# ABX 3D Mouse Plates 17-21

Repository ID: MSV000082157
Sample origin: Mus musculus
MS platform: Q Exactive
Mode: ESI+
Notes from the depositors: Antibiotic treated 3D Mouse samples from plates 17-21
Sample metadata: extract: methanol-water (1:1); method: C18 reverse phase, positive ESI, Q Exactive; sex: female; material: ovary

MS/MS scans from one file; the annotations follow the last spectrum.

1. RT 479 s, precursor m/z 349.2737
large [over 30%]: 123.0808 [C8H11O+]	349.2737 [precursor] | medium [10 to 30%]: 81.0703 [C6H9+]	179.1433 [C12H19O+]	293.2104 | small [up to 10%]: 60.9359	84.0568	178.1608	213.2128
2. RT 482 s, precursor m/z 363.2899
large [over 30%]: 363.2901 [precursor] | medium [10 to 30%]: 123.0804 [C8H11O+]	179.1431 [C12H19O+] | small [up to 10%]: 81.0702 [C6H9+]	83.0856 [C6H11+]	291.8164	307.2257	323.1681	331.2655
3. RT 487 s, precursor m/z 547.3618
large [over 30%]: 547.3611 [precursor] | medium [10 to 30%]: 211.0947 [C9H16NaO4+] | small [up to 10%]: 67.0548 [C5H7+]	81.0702 [C6H9+]	85.1010 [C6H13+]	95.0857 [C7H11+]	109.1016 [C8H13+]	119.0868	120.8328	267.1201 [C12H20NaO5+]
4. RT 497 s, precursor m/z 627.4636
large [over 30%]: 67.0547 [C5H7+]	71.0860 [C5H11+]	79.0546 [C6H7+]	81.0701 [C6H9+]	93.0702 [C7H9+]	95.0859 [C7H11+]	107.0858 [C8H11+]	135.1172 [C10H15+]	179.1434 [C12H19O+]	277.2170 [C18H29O2+]
5. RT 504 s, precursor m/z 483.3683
large [over 30%]: 57.0704 [C4H9+]	71.0859 [C5H11+]	81.0701 [C6H9+]	83.0858 [C6H11+]	95.0856 [C7H11+]	97.1013 [C7H13+]	125.0963 [C8H13O+]	189.1124 [C9H17O4+]	483.3679 [precursor] | medium [10 to 30%]: 55.0548 [C4H7+]

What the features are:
1 (349.2737): The ion is C22H37O3+.
Candidates for C22H36O3 [M+H]+, with the chance of each: 12,15-Epoxy-13,14-dimethyleicosa-10,12,14-trienoic acid, CCCCCc1oc(C=CCCCCCCCCC(=O)O)c(C)c1C 42%; not listed 58%
2 (363.2899): The ion is C23H39O3+. Confidence 1.00.
3 (547.3618): Likely formula C30H52O7 ([M+Na]+, ion C30H52NaO7+). Confidence 0.93.
4 (627.4636): Tentative composition C39H63O6+. This ion alone may not settle the call. Confidence 0.58.
5 (483.3683): Formula C28H50O6 ([M+H]+), rings plus double bonds: 4. No structure assigned.
